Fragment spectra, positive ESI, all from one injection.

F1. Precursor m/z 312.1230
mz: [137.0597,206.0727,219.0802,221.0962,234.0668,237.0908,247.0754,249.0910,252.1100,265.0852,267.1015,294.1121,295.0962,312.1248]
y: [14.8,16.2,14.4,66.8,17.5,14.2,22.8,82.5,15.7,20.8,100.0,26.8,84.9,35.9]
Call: Ion formula C18H18NO4+; adduct and structure open. Likely class: Aporphines. Estimated probability 1.00. Energy setting: 27.5.

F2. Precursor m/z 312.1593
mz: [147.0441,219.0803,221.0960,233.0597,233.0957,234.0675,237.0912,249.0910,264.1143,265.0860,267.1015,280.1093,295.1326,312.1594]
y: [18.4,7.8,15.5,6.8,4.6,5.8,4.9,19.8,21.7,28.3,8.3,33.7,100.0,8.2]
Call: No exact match. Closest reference: N-Nornuciferine hydrochloride(4846-19-9 free base), COc1cc2c3c(c1OC)-c1ccccc1CC3NCC2 ([M+H]+ 282.1489), shifted by +30.0106 (+CH2O). (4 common, 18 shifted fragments) Ion C19H22NO3+, neutral C19H21NO3. The link is tentative. Energy setting: 27.5.

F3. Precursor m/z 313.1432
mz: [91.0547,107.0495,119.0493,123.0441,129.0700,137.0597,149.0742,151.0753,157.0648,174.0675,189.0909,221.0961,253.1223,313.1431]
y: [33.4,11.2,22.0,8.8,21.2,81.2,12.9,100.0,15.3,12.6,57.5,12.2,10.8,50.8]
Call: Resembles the [M+H-H2O]+ spectrum of 1-(4-hydroxy-3-methoxyphenyl)-6-methoxy-2,3-dimethyl-3,4-dihydro-1H-naphthalene-2,7-diol (COc1cc(C2c3cc(O)c(OC)cc3CC(C)C2(C)O)ccc1O, m/z 327.1591); the precursor differs by -CH2. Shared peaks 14, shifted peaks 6. That gives C19H21O4+. The scaffold is a hypothesis. Energy setting: 27.5.

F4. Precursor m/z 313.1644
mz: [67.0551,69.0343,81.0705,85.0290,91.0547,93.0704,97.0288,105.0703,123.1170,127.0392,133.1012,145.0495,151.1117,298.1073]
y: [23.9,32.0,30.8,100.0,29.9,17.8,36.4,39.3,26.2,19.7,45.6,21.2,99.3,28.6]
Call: Ion formula C16H25O6+; adduct and structure open. Estimated probability 1.00. Energy setting: 27.5.

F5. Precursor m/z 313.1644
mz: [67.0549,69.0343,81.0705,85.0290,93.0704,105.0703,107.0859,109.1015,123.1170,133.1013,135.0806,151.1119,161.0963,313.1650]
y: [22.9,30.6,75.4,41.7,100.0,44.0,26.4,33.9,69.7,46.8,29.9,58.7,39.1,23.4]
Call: Ion formula C16H25O6+; adduct and structure open. Estimated probability 1.00. Energy setting: 27.5.

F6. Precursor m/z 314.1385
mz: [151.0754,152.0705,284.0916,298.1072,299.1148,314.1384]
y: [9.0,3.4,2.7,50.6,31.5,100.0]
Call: C18H20NO4+; most likely C18H19NO4 as [M+H]+. No structure assigned. Estimated probability 0.72. Energy setting: 27.5.

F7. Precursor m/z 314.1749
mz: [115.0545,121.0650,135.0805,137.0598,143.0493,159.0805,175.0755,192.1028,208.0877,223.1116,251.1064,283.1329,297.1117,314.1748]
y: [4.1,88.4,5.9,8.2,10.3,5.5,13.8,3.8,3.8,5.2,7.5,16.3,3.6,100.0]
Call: [M+H]+ of C19H23NO3. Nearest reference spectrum N,O-dimethylcoclaurine, Oc1cc2c(cc1OC)CCN(C)C2Cc1ccc(OC)cc1; the fit is partial, so an isomer is as likely. (Isoquinolines and derivatives). Energy setting: 27.5.

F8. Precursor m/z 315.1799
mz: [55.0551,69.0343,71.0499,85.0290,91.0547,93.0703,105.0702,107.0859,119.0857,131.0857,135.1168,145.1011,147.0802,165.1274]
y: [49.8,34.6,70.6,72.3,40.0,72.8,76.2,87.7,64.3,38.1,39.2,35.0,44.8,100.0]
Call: Ion formula C16H27O6+; adduct and structure open. Estimated probability 0.99. Energy setting: 27.5.

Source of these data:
Species named by the depositors: Michelia maudiae
MS platform: Q Exactive
Project: Reference metabolome of Michelia maudiae, several tissues, redundant spectra removed
